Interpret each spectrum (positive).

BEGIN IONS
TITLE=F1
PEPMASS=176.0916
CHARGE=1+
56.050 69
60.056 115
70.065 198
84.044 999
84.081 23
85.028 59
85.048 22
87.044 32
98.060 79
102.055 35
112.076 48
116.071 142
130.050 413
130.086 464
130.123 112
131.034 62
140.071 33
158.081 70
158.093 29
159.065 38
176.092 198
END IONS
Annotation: Likely formula C7H13NO4 ([M+H]+, ion C7H14NO4+). Likely class: Carboxylic acids and derivatives. Retention 22 s.
Peaks: 56.050 C3H6N+ loss of C4H8O4 | 70.065 C4H8N+ loss of C3H6O4 | 84.044 C4H6NO+ loss of C3H8O3 | 85.028 C4H5O2+ loss of C3H9NO2 | 98.060 C5H8NO+ loss of C2H6O3 | 112.076 C6H10NO+ loss of CH2O2 + H2O | 116.071 C5H10NO2+ loss of C2H4O2 | 130.050 C5H8NO3+ loss of C2H6O | 130.086 C6H12NO2+ loss of CH2O2 | 131.034 C5H7O4+ loss of C2H7N | 158.081 C7H12NO3+ loss of H2O | 176.092 C7H14NO4+ precursor

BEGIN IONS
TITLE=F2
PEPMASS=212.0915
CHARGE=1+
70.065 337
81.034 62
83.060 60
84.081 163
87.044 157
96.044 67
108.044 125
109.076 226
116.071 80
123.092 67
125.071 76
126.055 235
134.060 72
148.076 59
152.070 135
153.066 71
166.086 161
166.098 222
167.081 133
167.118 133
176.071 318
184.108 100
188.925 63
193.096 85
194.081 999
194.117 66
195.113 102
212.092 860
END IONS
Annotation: Likely formula C10H13NO4 ([M+H]+, ion C10H14NO4+). Retention 22 s.
Candidates for C10H13NO4 [M+H]+, with the chance of each: 4-[2-formyl-5-(hydroxymethyl)pyrrol-1-yl]butanoic acid, O=Cc1ccc(CO)n1CCCC(=O)O, p=0.30 | something else, p=0.70
Peaks: 70.065 C4H8N+ loss of C6H6O4 | 81.034 C5H5O+ loss of C5H9NO3 | 84.081 C5H10N+ loss of C5H4O4 | 87.044 C4H7O2+ loss of C6H7NO2 | 96.044 C5H6NO+ loss of C5H8O3 | 108.044 C6H6NO+ loss of C4H8O3 | 116.071 C5H10NO2+ loss of C5H4O2 | 126.055 C6H8NO2+ loss of C4H6O2 | 134.060 C8H8NO+ loss of C2H6O3 | 148.076 C9H10NO+ loss of CH2O2 + H2O | 152.070 C8H10NO2+ loss of C2H4O2 | 166.086 C9H12NO2+ loss of CH2O2 | 176.071 C10H10NO2+ loss of 2 H2O | 194.081 C10H12NO3+ loss of H2O | 212.092 C10H14NO4+ precursor

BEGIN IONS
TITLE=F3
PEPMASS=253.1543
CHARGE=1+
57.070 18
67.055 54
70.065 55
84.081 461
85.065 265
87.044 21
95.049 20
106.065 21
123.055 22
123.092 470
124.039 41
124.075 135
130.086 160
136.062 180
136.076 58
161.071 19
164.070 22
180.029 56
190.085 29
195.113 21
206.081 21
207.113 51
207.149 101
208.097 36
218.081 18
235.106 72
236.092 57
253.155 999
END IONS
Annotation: The ion is C13H21N2O3+. Retention 24 s.
Candidates for C13H20N2O3 [M+H]+, with the chance of each: NCCCCNC(Cc1ccc(O)cc1)C(=O)O, p=0.26 | something else, p=0.74
Peaks: 67.055 C5H7+ loss of C8H14N2O3 | 70.065 C4H8N+ loss of C9H13NO3 | 84.081 C5H10N+ loss of C8H11NO3 | 85.065 C5H9O+ loss of C8H12N2O2 | 87.044 C4H7O2+ loss of C9H14N2O | 95.049 C6H7O+ loss of C7H14N2O2 | 106.065 C7H8N+ loss of C6H13NO3 | 123.055 C6H7N2O+ loss of C7H14O2 | 123.092 C7H11N2+ loss of C6H10O3 | 124.039 C6H6NO2+ loss of C7H15NO | 124.075 C7H10NO+ loss of C6H11NO2 | 130.086 C6H12NO2+ loss of C7H9NO | 136.076 C8H10NO+ loss of C5H11NO2 | 164.070 C9H10NO2+ loss of C4H11NO | 195.113 C10H15N2O2+ loss of C3H6O | 207.113 C11H15N2O2+ loss of C2H6O | 207.149 C12H19N2O+ loss of CH2O2 | 208.097 C11H14NO3+ loss of C2H7N | 253.155 C13H21N2O3+ precursor

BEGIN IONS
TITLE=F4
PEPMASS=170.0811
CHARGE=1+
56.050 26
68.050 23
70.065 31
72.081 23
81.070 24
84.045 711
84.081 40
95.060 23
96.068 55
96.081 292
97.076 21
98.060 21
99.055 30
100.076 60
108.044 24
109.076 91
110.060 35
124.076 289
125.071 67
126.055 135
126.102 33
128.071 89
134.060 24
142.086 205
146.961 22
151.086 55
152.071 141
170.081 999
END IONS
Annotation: The ion is C8H12NO3+. Retention 24 s.
Peaks: 70.065 C4H8N+ loss of C4H4O3 | 84.045 C4H6NO+ loss of C4H6O2 | 84.081 C5H10N+ loss of C3H2O3 | 96.081 C6H10N+ loss of C2H2O3 | 100.076 C5H10NO+ loss of C3H2O2 | 110.060 C6H8NO+ loss of C2H4O2 | 124.076 C7H10NO+ loss of CH2O2 | 126.055 C6H8NO2+ loss of C2H4O | 128.071 C6H10NO2+ loss of C2H2O | 142.086 C7H12NO2+ loss of CO | 152.071 C8H10NO2+ loss of H2O | 170.081 C8H12NO3+ precursor

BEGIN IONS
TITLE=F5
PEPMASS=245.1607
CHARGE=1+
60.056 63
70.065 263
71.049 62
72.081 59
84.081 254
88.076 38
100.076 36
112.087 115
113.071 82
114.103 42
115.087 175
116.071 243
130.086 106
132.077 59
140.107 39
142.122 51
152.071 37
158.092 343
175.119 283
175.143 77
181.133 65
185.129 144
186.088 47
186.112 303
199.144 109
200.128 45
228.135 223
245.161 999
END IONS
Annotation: C10H20N4O3, [M+H]+: C4:0 N-Acyl Arginine or an isomer (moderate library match). CCCC(=O)NC(CCCN=C(N)N)C(=O)O. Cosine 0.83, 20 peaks. Retention 27 s.
Peaks: 70.065 C4H8N+ loss of C6H13N3O3 | 71.049 C4H7O+ loss of C6H14N4O2 | 72.081 C4H10N+ loss of C6H11N3O3 | 88.076 C4H10NO+ loss of C6H11N3O2 | 112.087 C5H10N3+ loss of C5H11NO3 | 113.071 C5H9N2O+ loss of C5H12N2O2 | 114.103 C5H12N3+ loss of C5H9NO3 | 115.087 C5H11N2O+ loss of C5H10N2O2 | 116.071 C5H10NO2+ loss of C5H11N3O | 140.107 C8H14NO+ loss of C2H7N3O2 | 142.122 C8H16NO+ loss of C2H5N3O2 | 158.092 C6H12N3O2+ loss of C4H9NO | 175.119 C6H15N4O2+ loss of C4H6O | 185.129 C9H17N2O2+ loss of CH4N2O | 186.112 C9H16NO3+ loss of CH5N3 | 228.135 C10H18N3O3+ loss of NH3 | 245.161 C10H21N4O3+ precursor

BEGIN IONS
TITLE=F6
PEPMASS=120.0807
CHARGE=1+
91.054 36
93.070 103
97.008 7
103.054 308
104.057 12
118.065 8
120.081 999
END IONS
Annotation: The ion is C8H10N+. May be an in-source fragment. Retention 30 s.
Peaks: 91.054 C7H7+ loss of CH3N | 93.070 C7H9+ loss of HCN | 103.054 C8H7+ loss of NH3 | 120.081 C8H10N+ precursor

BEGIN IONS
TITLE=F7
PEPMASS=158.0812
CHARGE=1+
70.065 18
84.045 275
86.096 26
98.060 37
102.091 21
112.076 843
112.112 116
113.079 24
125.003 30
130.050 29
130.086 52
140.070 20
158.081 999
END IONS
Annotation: The ion is C7H12NO3+. Likely class: Carboxylic acids and derivatives. Retention 33 s.
Candidates, with the chance of each: 2-(ethylamino)pentanedioic acid, CCNC(CCC(=O)O)C(=O)O as [M+H-H2O]+, p=0.10 | 1-ethyl-5-oxopyrrolidine-2-carboxylic acid, CCN1C(=O)CCC1C(=O)O as [M+H]+, p=0.06 | something else, p=0.84
Peaks: 84.045 C4H6NO+ loss of C3H6O2 | 98.060 C5H8NO+ loss of C2H4O2 | 112.076 C6H10NO+ loss of CH2O2 | 130.086 C6H12NO2+ loss of CO | 158.081 C7H12NO3+ precursor

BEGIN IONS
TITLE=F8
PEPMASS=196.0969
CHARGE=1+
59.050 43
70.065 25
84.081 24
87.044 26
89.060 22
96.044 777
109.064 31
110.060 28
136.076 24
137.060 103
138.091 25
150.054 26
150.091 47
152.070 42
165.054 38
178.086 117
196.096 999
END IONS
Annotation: The ion is C10H14NO3+. Retention 33 s.
Peaks: 59.050 C3H7O+ loss of C7H7NO2 | 96.044 C5H6NO+ loss of C5H8O2 | 109.064 C7H9O+ loss of C3H5NO2 | 137.060 C8H9O2+ loss of C2H5NO | 150.091 C9H12NO+ loss of CH2O2 | 152.070 C8H10NO2+ loss of C2H4O | 165.054 C9H9O3+ loss of CH5N | 178.086 C10H12NO2+ loss of H2O | 196.096 C10H14NO3+ precursor

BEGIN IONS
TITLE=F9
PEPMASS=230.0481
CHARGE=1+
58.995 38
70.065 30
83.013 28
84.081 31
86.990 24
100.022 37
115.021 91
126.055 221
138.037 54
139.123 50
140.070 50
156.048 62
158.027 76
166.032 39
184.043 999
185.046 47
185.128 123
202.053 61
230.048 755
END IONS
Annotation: Likely formula C9H11NO4S ([M+H]+, ion C9H12NO4S+). Likely class: Carboxylic acids and derivatives. Retention 34 s.
Candidates for C9H11NO4S [M+H]+, with the chance of each: CC1=C(C)C(=O)N(C(CS)C(=O)O)C1=O (in silico), p=0.07 | CC1=C(O)C(=O)C2(C)SCC(C(=O)O)N12, p=0.05 | something else, p=0.88
Peaks: 115.021 C5H7OS+ loss of C4H5NO3 | 126.055 C6H8NO2+ loss of C3H4O2S | 138.037 C7H8NS+ loss of C2H4O4 | 140.070 C7H10NO2+ loss of C2H2O2S | 156.048 C7H10NOS+ loss of C2H2O3 | 158.027 C6H8NO2S+ loss of C3H4O2 | 184.043 C8H10NO2S+ loss of CH2O2 | 202.053 C8H12NO3S+ loss of CO | 230.048 C9H12NO4S+ precursor

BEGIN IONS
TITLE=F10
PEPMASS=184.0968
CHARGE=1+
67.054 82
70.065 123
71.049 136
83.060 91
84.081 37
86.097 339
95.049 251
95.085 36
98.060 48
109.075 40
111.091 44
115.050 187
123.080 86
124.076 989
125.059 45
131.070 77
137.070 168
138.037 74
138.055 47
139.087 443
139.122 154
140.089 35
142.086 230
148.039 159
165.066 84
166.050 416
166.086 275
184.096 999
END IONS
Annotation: The ion is C9H14NO3+. Retention 34 s.
Peaks: 67.054 C5H7+ loss of C4H7NO3 | 70.065 C4H8N+ loss of C5H6O3 | 71.049 C4H7O+ loss of C5H7NO2 | 86.097 C5H12N+ loss of C4H2O3 | 95.049 C6H7O+ loss of C3H7NO2 | 98.060 C5H8NO+ loss of C4H6O2 | 123.080 C8H11O+ loss of CH3NO2 | 124.076 C7H10NO+ loss of C2H4O2 | 125.059 C7H9O2+ loss of C2H5NO | 131.070 C6H11O3+ loss of C3H3N | 138.055 C7H8NO2+ loss of C2H6O | 142.086 C7H12NO2+ loss of C2H2O | 166.086 C9H12NO2+ loss of H2O | 184.096 C9H14NO3+ precursor

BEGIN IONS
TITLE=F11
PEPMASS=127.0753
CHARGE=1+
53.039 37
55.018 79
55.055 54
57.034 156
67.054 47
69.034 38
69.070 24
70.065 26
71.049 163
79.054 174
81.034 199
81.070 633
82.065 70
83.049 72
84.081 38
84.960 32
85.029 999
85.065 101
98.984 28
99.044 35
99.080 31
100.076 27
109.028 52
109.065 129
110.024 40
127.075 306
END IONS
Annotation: The ion is C7H11O2+. Retention 35 s.
Peaks: 55.018 C3H3O+ loss of C4H8O | 55.055 C4H7+ loss of C3H4O2 | 57.034 C3H5O+ loss of C4H6O | 67.054 C5H7+ loss of C2H4O2 | 71.049 C4H7O+ loss of C3H4O | 79.054 C6H7+ loss of CH4O2 | 81.034 C5H5O+ loss of C2H6O | 81.070 C6H9+ loss of CH2O2 | 83.049 C5H7O+ loss of C2H4O | 85.029 C4H5O2+ loss of C3H6 | 85.065 C5H9O+ loss of C2H2O | 109.065 C7H9O+ loss of H2O | 127.075 C7H11O2+ precursor

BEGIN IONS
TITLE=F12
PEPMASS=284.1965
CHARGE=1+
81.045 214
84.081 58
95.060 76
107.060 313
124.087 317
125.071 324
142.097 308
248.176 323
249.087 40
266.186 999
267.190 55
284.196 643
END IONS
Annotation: Likely formula C14H25N3O3 ([M+H]+, ion C14H26N3O3+). Retention 38 s.
Candidates for C14H25N3O3 [M+H]+, with the chance of each: CCCCCC(O)CC(=O)NC(CO)Cc1cnc[nH]1 (in silico), p=0.07 | CCC(O)CCCCC(=O)NC(CO)Cc1cnc[nH]1 (in silico), p=0.03 | O=C(CCCCCCCO)NC(CO)Cc1cnc[nH]1 (in silico), p=0.03 | something else, p=0.87
Peaks: 81.045 C4H5N2+ | 84.081 C5H10N+ | 95.060 C5H7N2+ loss of C9H19NO3 | 107.060 C6H7N2+ loss of C8H19NO3 | 124.087 C6H10N3+ loss of C8H16O3 | 125.071 C6H9N2O+ loss of C8H17NO2 | 142.097 C6H12N3O+ loss of C8H14O2 | 248.176 C14H22N3O+ loss of 2 H2O | 266.186 C14H24N3O2+ loss of H2O | 284.196 C14H26N3O3+ precursor

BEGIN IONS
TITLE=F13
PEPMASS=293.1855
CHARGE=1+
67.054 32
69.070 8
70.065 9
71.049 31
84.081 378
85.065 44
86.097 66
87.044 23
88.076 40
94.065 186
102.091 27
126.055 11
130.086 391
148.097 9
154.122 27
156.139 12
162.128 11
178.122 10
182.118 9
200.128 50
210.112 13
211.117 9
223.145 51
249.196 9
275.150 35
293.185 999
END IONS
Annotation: The ion is C16H25N2O3+. Likely class: Carboxylic acids and derivatives. Retention 39 s.
Peaks: 67.054 C5H7+ | 71.049 C4H7O+ | 84.081 C5H10N+ | 85.065 C5H9O+ | 86.097 C5H12N+ | 87.044 C4H7O2+ | 88.076 C4H10NO+ | 94.065 C6H8N+ loss of C10H17NO3 | 102.091 C5H12NO+ loss of C11H13NO2 | 130.086 C6H12NO2+ loss of C10H13NO | 154.122 C9H16NO+ loss of C7H9NO2 | 200.128 C10H18NO3+ loss of C6H7N | 223.145 C12H19N2O2+ loss of C4H6O | 293.185 C16H25N2O3+ precursor

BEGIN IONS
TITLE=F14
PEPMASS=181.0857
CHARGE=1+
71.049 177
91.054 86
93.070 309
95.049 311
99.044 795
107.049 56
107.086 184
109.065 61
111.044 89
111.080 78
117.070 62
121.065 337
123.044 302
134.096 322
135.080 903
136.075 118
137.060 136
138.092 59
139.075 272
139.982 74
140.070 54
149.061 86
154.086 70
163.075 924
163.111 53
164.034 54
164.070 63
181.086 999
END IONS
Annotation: The ion is C10H13O3+. Retention 42 s.
Peaks: 71.049 C4H7O+ loss of C6H6O2 | 91.054 C7H7+ loss of C3H6O3 | 93.070 C7H9+ loss of C3H4O3 | 95.049 C6H7O+ loss of C4H6O2 | 99.044 C5H7O2+ loss of C5H6O | 107.049 C7H7O+ loss of C3H6O2 | 107.086 C8H11+ loss of C2H2O3 | 109.065 C7H9O+ loss of C3H4O2 | 111.044 C6H7O2+ loss of C4H6O | 111.080 C7H11O+ loss of C3H2O2 | 117.070 C9H9+ loss of CH2O2 + H2O | 121.065 C8H9O+ loss of C2H4O2 | 123.044 C7H7O2+ loss of C3H6O | 135.080 C9H11O+ loss of CH2O2 | 137.060 C8H9O2+ loss of C2H4O | 139.075 C8H11O2+ loss of C2H2O | 149.061 C9H9O2+ loss of CH4O | 163.075 C10H11O2+ loss of H2O | 181.086 C10H13O3+ precursor

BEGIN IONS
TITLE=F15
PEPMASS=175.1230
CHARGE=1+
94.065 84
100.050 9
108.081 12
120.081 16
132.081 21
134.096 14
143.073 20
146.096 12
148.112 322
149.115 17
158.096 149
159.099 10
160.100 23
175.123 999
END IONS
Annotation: Likely formula C11H14N2 ([M+H]+, ion C11H15N2+). Retention 42 s.
Peaks: 94.065 C6H8N+ loss of C5H7N | 120.081 C8H10N+ loss of C3H5N | 132.081 C9H10N+ loss of C2H5N | 134.096 C9H12N+ loss of C2H3N | 148.112 C10H14N+ loss of HCN | 158.096 C11H12N+ loss of NH3 | 175.123 C11H15N2+ precursor

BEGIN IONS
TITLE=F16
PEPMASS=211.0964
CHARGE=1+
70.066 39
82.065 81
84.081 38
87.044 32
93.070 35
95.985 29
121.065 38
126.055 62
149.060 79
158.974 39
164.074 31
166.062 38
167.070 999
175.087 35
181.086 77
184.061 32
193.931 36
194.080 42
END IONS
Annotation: The ion is C11H15O4+. Retention 42 s.
Peaks: 149.060 C9H9O2+ loss of C2H6O2 | 167.070 C9H11O3+ loss of C2H4O | 181.086 C10H13O3+ loss of CH2O

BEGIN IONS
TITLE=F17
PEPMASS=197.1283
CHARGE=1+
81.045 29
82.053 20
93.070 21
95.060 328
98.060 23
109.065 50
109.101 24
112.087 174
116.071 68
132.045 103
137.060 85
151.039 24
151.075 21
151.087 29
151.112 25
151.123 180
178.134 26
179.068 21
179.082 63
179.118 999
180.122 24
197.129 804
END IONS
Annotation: The ion is C10H17N2O2+. Retention 45 s.
Peaks: 95.060 C5H7N2+ loss of C5H10O2 | 109.065 C7H9O+ loss of C3H8N2O | 116.071 C5H10NO2+ loss of C5H7N | 137.060 C8H9O2+ loss of C2H8N2 | 151.123 C9H15N2+ loss of CH2O2 | 179.118 C10H15N2O+ loss of H2O | 197.129 C10H17N2O2+ precursor

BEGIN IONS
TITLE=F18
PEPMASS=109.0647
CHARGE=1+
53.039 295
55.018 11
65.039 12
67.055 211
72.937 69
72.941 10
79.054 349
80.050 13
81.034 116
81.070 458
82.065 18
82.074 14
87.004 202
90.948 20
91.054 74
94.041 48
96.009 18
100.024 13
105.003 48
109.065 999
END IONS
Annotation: The ion is C7H9O+. Retention 46 s.
Peaks: 53.039 C4H5+ loss of C3H4O | 67.055 C5H7+ loss of C2H2O | 79.054 C6H7+ loss of CH2O | 81.034 C5H5O+ loss of C2H4 | 81.070 C6H9+ loss of CO | 91.054 C7H7+ loss of H2O | 94.041 C6H6O+• | 109.065 C7H9O+ precursor

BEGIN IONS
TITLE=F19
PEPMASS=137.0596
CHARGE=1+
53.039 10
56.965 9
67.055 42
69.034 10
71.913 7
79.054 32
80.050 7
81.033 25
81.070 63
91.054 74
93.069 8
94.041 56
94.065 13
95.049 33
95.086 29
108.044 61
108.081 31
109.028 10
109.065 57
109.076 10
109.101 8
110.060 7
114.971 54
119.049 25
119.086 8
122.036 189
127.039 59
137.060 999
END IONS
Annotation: The ion is C8H9O2+. Retention 46 s.
Peaks: 53.039 C4H5+ loss of C4H4O2 | 67.055 C5H7+ loss of C3H2O2 | 69.034 C4H5O+ loss of C4H4O | 79.054 C6H7+ loss of C2H2O2 | 81.033 C5H5O+ loss of C3H4O | 81.070 C6H9+ loss of C2O2 | 91.054 C7H7+ loss of CH2O2 | 93.069 C7H9+ loss of CO2 | 94.041 C6H6O+• | 95.049 C6H7O+ loss of C2H2O | 109.028 C6H5O2+ loss of C2H4 | 109.065 C7H9O+ loss of CO | 119.049 C8H7O+ loss of H2O | 122.036 C7H6O2+• | 137.060 C8H9O2+ precursor

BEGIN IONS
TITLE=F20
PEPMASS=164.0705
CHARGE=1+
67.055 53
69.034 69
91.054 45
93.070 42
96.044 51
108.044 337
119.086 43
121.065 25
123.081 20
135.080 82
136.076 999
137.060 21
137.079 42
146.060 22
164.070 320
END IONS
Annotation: The ion is C9H10NO2+. Retention 47 s.
Candidates for C9H11NO3 [M+H-H2O]+, with the chance of each: 4-(2-methylidene-5-oxopyrrol-1-yl)butanoic acid, C=C1C=CC(=O)N1CCCC(=O)O, p=0.18 | 4-(2-Formyl-1H-pyrrol-1-yl)butanoic acid, O=Cc1cccn1CCCC(=O)O, p=0.04 | something else, p=0.78
Peaks: 67.055 C5H7+ loss of C4H3NO2 | 69.034 C4H5O+ loss of C5H5NO | 91.054 C7H7+ loss of C2H3NO2 | 93.070 C7H9+ loss of C2HNO2 | 96.044 C5H6NO+ loss of C4H4O | 108.044 C6H6NO+ loss of C3H4O | 136.076 C8H10NO+ loss of CO | 164.070 C9H10NO2+ precursor

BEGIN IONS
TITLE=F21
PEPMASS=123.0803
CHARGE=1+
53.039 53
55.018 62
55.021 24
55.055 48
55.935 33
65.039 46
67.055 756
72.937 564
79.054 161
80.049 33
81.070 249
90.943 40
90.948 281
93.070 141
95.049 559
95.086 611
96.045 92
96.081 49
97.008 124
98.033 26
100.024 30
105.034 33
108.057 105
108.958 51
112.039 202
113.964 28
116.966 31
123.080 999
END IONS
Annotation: The ion is C8H11O+. Retention 47 s.
Peaks: 53.039 C4H5+ loss of C4H6O | 55.018 C3H3O+ loss of C5H8 | 55.055 C4H7+ loss of C4H4O | 65.039 C5H5+ loss of C3H6O | 67.055 C5H7+ loss of C3H4O | 79.054 C6H7+ loss of C2H4O | 81.070 C6H9+ loss of C2H2O | 93.070 C7H9+ loss of CH2O | 95.049 C6H7O+ loss of C2H4 | 95.086 C7H11+ loss of CO | 108.057 C7H8O+• | 123.080 C8H11O+ precursor

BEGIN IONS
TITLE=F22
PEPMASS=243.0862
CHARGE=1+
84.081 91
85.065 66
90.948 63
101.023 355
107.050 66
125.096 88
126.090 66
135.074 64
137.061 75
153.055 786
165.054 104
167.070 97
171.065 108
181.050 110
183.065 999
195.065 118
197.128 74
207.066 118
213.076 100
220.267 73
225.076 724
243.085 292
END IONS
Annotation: Likely formula C11H14O6 ([M+H]+, ion C11H15O6+). Retention 49 s.
Peaks: 85.065 C5H9O+ loss of C6H6O5 | 101.023 C4H5O3+ loss of C7H10O3 | 107.050 C7H7O+ loss of C4H8O5 | 125.096 C8H13O+ loss of C3H2O5 | 137.061 C8H9O2+ loss of C3H6O4 | 153.055 C8H9O3+ loss of C3H6O3 | 165.054 C9H9O3+ loss of C2H6O3 | 167.070 C9H11O3+ loss of C2H4O3 | 171.065 C8H11O4+ loss of C3H4O2 | 181.050 C9H9O4+ loss of C2H6O2 | 183.065 C9H11O4+ loss of C2H4O2 | 195.065 C10H11O4+ loss of CH4O2 | 207.066 C11H11O4+ loss of 2 H2O | 213.076 C10H13O5+ loss of CH2O | 225.076 C11H13O5+ loss of H2O | 243.085 C11H15O6+ precursor

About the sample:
Source: Homo sapiens
Acquired on: Q Exactive
Preparation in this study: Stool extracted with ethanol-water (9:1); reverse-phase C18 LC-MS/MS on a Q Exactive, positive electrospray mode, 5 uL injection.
Treatment: sleep restriction/sleep loss
Time: visit 1
Material: stool
Extract: ethanol-water (9:1)
Method: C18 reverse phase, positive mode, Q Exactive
Data set: ONR Primary - Stool
